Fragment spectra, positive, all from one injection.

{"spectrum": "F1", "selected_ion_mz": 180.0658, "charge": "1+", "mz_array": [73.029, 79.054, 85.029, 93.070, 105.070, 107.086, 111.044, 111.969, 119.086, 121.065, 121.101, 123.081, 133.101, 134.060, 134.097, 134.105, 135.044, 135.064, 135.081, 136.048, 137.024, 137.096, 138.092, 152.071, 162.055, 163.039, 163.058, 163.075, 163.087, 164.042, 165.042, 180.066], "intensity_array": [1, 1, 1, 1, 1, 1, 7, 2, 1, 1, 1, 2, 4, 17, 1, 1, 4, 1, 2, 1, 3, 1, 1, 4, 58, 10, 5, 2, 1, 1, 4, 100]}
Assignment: Ion C9H10NO3+, likely [M+H]+ of C9H9NO3; structure open. Retention time: 2.4 min.
Peaks:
111.044 C6H7O2+ loss of C3H3NO
134.060 C8H8NO+ loss of CH2O2
135.044 C8H7O2+ loss of CH3NO
137.024 C7H5O3+ loss of C2H5N
152.071 C8H10NO2+ loss of CO
162.055 C9H8NO2+ loss of H2O
163.039 C9H7O3+ loss of NH3
180.066 precursor

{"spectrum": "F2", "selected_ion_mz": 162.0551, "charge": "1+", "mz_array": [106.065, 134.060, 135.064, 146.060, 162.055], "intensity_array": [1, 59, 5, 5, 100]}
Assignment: Ion C9H8NO2+, likely [M+H]+ of C9H7NO2; structure open. Retention time: 2.4 min.
Ranked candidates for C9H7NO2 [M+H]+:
4-methylidene-1,5-dihydroindole-2,3-dione, C=C1CC=CC2=C1C(=O)C(=O)N2 0.26
7-Methylisatin, Cc1cccc2c1NC(=O)C2=O 0.07
3-Aminocoumarin, Nc1cc2ccccc2oc1=O 0.04
4-hydroxy-1H-indole-3-carbaldehyde, O=Cc1c[nH]c2cccc(O)c12 0.04
something else 0.59
Peaks:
134.060 C8H8NO+ loss of CO
162.055 precursor

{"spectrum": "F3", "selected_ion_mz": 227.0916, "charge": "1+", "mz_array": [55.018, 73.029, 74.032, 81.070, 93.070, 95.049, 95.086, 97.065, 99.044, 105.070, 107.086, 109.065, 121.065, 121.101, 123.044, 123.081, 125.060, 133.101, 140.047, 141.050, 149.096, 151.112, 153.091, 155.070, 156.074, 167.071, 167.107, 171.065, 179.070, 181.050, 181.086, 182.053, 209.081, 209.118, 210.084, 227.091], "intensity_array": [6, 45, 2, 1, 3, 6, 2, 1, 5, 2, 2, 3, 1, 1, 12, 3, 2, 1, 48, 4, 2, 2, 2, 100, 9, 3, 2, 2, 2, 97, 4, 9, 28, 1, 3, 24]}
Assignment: Ion C11H15O5+, likely [M+H]+ of C11H14O5; structure open. Retention time: 2.4 min.
Ranked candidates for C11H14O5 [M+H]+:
COc1cc(C(=O)CCO)cc(OC)c1O 0.44
COc1cc(C(=O)CCO)cc(CO)c1O 0.03
something else 0.53
Peaks:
55.018 C3H3O+ loss of C8H12O4
73.029 C3H5O2+ loss of C8H10O3
95.049 C6H7O+ loss of C5H8O4
99.044 C5H7O2+ loss of C6H8O3
123.044 C7H7O2+ loss of C4H8O3
140.047 C7H8O3+•
155.070 C8H11O3+ loss of C3H4O2
181.050 C9H9O4+ loss of C2H6O
181.086 C10H13O3+ loss of CH2O2
209.081 C11H13O4+ loss of H2O
227.091 precursor

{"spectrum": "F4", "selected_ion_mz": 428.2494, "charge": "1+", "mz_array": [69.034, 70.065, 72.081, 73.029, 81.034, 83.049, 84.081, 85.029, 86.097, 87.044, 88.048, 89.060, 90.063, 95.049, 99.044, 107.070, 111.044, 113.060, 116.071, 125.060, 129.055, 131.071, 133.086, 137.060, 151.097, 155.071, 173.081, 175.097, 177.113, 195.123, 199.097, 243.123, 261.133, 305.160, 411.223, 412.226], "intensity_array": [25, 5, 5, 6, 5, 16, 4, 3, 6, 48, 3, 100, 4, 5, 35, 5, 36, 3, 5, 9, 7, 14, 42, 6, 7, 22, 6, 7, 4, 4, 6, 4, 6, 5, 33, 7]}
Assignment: Ion formula C18H38NO10+; adduct and structure open. Retention time: 2.4 min.
Peaks:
69.034 C4H5O+
73.029 C3H5O2+
81.034 C5H5O+
83.049 C5H7O+
87.044 C4H7O2+
89.060 C4H9O2+
95.049 C6H7O+
99.044 C5H7O2+
107.070 C4H11O3+
111.044 C6H7O2+
125.060 C7H9O2+
129.055 C6H9O3+
131.071 C6H11O3+
133.086 C6H13O3+
137.060 C8H9O2+
151.097 C6H15O4+
155.071 C8H11O3+
173.081 C8H13O4+
175.097 C8H15O4+
195.123 C8H19O5+
199.097 C10H15O4+
411.223 C18H35O10+ loss of NH3

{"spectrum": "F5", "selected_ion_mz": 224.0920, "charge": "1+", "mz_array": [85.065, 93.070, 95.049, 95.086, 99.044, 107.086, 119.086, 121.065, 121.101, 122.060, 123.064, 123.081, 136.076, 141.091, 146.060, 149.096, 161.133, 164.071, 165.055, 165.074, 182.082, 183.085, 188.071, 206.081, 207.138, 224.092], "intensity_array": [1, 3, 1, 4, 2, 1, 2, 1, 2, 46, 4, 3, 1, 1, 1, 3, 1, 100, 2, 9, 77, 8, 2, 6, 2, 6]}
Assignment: Ion formula C11H14NO4+; adduct and structure open. Retention time: 2.4 min.
Peaks:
95.086 C7H11+ loss of C4H3NO4
122.060 C7H8NO+ loss of C4H6O3
164.071 C9H10NO2+ loss of C2H4O2
182.082 C9H12NO3+ loss of C2H2O
206.081 C11H12NO3+ loss of H2O
224.092 precursor

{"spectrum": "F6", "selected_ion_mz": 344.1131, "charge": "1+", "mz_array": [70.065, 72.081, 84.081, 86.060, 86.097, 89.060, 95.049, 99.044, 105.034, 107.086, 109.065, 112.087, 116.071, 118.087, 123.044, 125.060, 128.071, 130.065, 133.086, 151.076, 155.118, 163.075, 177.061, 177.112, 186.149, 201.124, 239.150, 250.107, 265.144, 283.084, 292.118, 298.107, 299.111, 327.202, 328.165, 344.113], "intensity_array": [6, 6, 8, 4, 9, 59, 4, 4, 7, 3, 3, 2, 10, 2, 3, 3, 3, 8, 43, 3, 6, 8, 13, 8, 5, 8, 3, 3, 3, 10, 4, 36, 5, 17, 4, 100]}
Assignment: Ion formula probably C18H18NO6+. Retention time: 2.3 min.
Peaks:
70.065 C4H8N+
72.081 C4H10N+
84.081 C5H10N+
86.060 C4H8NO+
89.060 C4H9O2+
95.049 C6H7O+
99.044 C5H7O2+
105.034 C7H5O+
107.086 C8H11+
109.065 C7H9O+
116.071 C5H10NO2+
123.044 C7H7O2+
125.060 C7H9O2+
128.071 C6H10NO2+
130.065 C9H8N+
151.076 C9H11O2+ loss of C9H7NO4
163.075 C10H11O2+ loss of C8H7NO4
283.084 C16H13NO4+•
298.107 C17H16NO4+ loss of CH2O2
344.113 precursor

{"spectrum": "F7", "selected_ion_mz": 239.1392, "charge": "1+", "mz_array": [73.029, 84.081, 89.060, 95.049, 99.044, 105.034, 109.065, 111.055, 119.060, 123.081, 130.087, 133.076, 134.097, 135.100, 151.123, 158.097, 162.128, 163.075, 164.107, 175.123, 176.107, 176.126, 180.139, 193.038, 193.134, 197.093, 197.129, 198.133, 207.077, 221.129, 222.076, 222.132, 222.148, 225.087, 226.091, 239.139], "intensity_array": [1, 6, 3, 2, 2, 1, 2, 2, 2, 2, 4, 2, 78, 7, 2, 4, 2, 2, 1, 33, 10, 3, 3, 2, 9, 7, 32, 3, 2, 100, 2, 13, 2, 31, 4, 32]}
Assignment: Ion formula C12H19N2O3+; adduct and structure open. Retention time: 2.3 min.
Peaks:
84.081 C5H10N+ loss of C7H9NO3
130.087 C6H12NO2+ loss of C6H7NO
134.097 C9H12N+ loss of C3H7NO3
175.123 C11H15N2+ loss of CH2O2 + H2O
176.107 C11H14NO+ loss of CH5NO2
193.134 C11H17N2O+ loss of CH2O2
197.093 C9H13N2O3+ loss of C3H6
197.129 C10H17N2O2+ loss of C2H2O
221.129 C12H17N2O2+ loss of H2O
239.139 precursor

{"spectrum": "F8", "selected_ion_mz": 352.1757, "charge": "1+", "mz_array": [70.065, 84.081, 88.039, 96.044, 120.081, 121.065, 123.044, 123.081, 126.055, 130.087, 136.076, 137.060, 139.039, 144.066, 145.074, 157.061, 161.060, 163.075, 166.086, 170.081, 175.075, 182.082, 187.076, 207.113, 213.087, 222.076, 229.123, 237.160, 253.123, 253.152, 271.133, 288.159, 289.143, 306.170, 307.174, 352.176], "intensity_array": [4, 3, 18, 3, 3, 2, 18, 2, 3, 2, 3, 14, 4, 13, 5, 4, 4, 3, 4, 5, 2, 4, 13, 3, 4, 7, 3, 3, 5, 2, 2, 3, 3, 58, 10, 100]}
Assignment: Ion C18H26NO6+, likely [M+H]+ of C18H25NO6; structure open. Retention time: 2.4 min.
Peaks:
70.065 C4H8N+
84.081 C5H10N+
88.039 C3H6NO2+
96.044 C5H6NO+
120.081 C8H10N+
121.065 C8H9O+
123.044 C7H7O2+
126.055 C6H8NO2+
130.087 C6H12NO2+
136.076 C8H10NO+
137.060 C8H9O2+
139.039 C7H7O3+
144.066 C6H10NO3+
161.060 C10H9O2+ loss of C8H17NO4
163.075 C10H11O2+ loss of C8H15NO4
166.086 C9H12NO2+ loss of C9H14O4
170.081 C8H12NO3+ loss of C10H14O3
182.082 C9H12NO3+ loss of C9H14O3
187.076 C12H11O2+ loss of C6H15NO4
222.076 C11H12NO4+ loss of C7H14O2
229.123 C15H17O2+ loss of C3H9NO4
253.123 C17H17O2+ loss of CH9NO4
271.133 C17H19O3+ loss of CH7NO3
288.159 C17H22NO3+ loss of CH2O2 + H2O
306.170 C17H24NO4+ loss of CH2O2
352.176 precursor

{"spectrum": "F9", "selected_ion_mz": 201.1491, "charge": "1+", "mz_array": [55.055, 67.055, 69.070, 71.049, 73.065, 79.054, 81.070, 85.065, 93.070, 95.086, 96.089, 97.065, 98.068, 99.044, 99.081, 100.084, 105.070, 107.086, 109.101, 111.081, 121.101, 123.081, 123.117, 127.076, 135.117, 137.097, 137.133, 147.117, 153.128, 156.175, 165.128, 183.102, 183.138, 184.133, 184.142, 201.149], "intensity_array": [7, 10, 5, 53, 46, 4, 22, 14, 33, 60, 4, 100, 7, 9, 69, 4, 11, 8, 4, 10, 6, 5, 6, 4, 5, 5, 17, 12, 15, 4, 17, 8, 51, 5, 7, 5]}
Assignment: Ion formula C11H21O3+; adduct and structure open. Retention time: 2.3 min.
Peaks:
55.055 C4H7+ loss of C7H14O3
67.055 C5H7+ loss of C6H14O3
69.070 C5H9+ loss of C6H12O3
71.049 C4H7O+ loss of C7H14O2
73.065 C4H9O+ loss of C7H12O2
79.054 C6H7+ loss of C5H14O3
81.070 C6H9+ loss of C5H12O3
85.065 C5H9O+ loss of C6H12O2
93.070 C7H9+ loss of C4H12O3
95.086 C7H11+ loss of C4H10O3
97.065 C6H9O+ loss of C5H12O2
99.044 C5H7O2+ loss of C6H14O
99.081 C6H11O+ loss of C5H10O2
105.070 C8H9+ loss of C3H12O3
107.086 C8H11+ loss of C3H10O3
109.101 C8H13+ loss of C3H8O3
111.081 C7H11O+ loss of C4H10O2
121.101 C9H13+ loss of C2H8O3
123.081 C8H11O+ loss of C3H10O2
123.117 C9H15+ loss of C2H6O3
135.117 C10H15+ loss of CH6O3
137.097 C9H13O+ loss of C2H8O2
137.133 C10H17+ loss of CH2O2 + H2O
147.117 C11H15+ loss of 3 H2O
153.128 C10H17O+ loss of CH4O2
165.128 C11H17O+ loss of 2 H2O
183.138 C11H19O2+ loss of H2O
201.149 precursor

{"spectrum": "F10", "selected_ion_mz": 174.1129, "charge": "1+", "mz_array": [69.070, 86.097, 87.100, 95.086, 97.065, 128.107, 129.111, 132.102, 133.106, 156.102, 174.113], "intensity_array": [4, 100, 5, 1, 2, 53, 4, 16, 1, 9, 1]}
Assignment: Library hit: N-acetyl-l-leucine; C8H15NO3; [M+H]+; CC(=O)NC(CC(C)C)C(=O)O. Could also be N-Acetyl-D-allo-isoleucine (CCC(C)C(NC(C)=O)C(=O)O). Retention time: 2.3 min.
Peaks:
86.097 C5H12N+ loss of C3H4O3
128.107 C7H14NO+ loss of CH2O2
132.102 C6H14NO2+ loss of C2H2O
156.102 C8H14NO2+ loss of H2O
174.113 precursor

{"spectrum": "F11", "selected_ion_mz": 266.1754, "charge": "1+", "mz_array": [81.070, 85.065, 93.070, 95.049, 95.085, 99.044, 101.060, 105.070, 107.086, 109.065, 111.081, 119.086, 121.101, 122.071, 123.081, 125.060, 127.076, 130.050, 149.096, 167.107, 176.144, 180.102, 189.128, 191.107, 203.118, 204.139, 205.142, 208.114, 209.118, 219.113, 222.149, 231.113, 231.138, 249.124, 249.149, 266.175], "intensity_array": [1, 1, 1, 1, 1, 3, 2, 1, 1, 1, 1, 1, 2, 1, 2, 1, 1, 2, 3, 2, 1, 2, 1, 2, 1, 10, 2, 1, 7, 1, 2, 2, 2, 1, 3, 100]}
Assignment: Ion formula C15H24NO3+; adduct and structure open. Retention time: 2.4 min.
Peaks:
81.070 C6H9+ loss of C9H15NO3
85.065 C5H9O+ loss of C10H15NO2
93.070 C7H9+ loss of C8H15NO3
95.049 C6H7O+ loss of C9H17NO2
95.085 C7H11+ loss of C8H13NO3
99.044 C5H7O2+ loss of C10H17NO
101.060 C5H9O2+ loss of C10H15NO
105.070 C8H9+ loss of C7H15NO3
107.086 C8H11+ loss of C7H13NO3
109.065 C7H9O+ loss of C8H15NO2
111.081 C7H11O+ loss of C8H13NO2
119.086 C9H11+ loss of C6H13NO3
121.101 C9H13+ loss of C6H11NO3
123.081 C8H11O+ loss of C7H13NO2
125.060 C7H9O2+ loss of C8H15NO
127.076 C7H11O2+ loss of C8H13NO
130.050 C5H8NO3+ loss of C10H16
149.096 C10H13O+ loss of C5H11NO2
167.107 C10H15O2+ loss of C5H9NO
176.144 C12H18N+ loss of C3H6O3
180.102 C10H14NO2+ loss of C5H10O
189.128 C13H17O+ loss of C2H7NO2
191.107 C12H15O2+ loss of C3H9NO
204.139 C13H18NO+ loss of C2H6O2
209.118 C12H17O3+ loss of C3H7N
222.149 C13H20NO2+ loss of C2H4O
231.138 C15H19O2+ loss of H2O + NH3
249.149 C15H21O3+ loss of NH3
266.175 precursor

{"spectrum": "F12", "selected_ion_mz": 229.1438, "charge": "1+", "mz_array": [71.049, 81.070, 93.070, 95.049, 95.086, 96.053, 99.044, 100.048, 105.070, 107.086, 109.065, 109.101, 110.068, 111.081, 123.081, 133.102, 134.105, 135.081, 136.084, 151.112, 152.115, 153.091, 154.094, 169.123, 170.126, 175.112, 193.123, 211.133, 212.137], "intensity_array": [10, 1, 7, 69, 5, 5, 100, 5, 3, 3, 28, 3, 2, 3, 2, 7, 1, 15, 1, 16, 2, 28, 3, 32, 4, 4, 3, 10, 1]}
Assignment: Ion C12H21O4+, likely [M+H]+ of C12H20O4; structure open. Retention time: 2.3 min.
Peaks:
71.049 C4H7O+ loss of C8H14O3
93.070 C7H9+ loss of C5H12O4
95.049 C6H7O+ loss of C6H14O3
95.086 C7H11+ loss of C5H10O4
99.044 C5H7O2+ loss of C7H14O2
109.065 C7H9O+ loss of C5H12O3
133.102 C10H13+ loss of C2H8O4
135.081 C9H11O+ loss of C3H10O3
151.112 C10H15O+ loss of C2H6O3
153.091 C9H13O2+ loss of C3H8O2
169.123 C10H17O2+ loss of C2H4O2
211.133 C12H19O3+ loss of H2O

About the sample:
Species: Homo sapiens
Instrument: Q Exactive
Study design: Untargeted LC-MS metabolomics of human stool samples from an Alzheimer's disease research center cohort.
Sample: material: stool
Title: U19 Stanford ADRC Samples
Keywords: metabolomics, stool samples
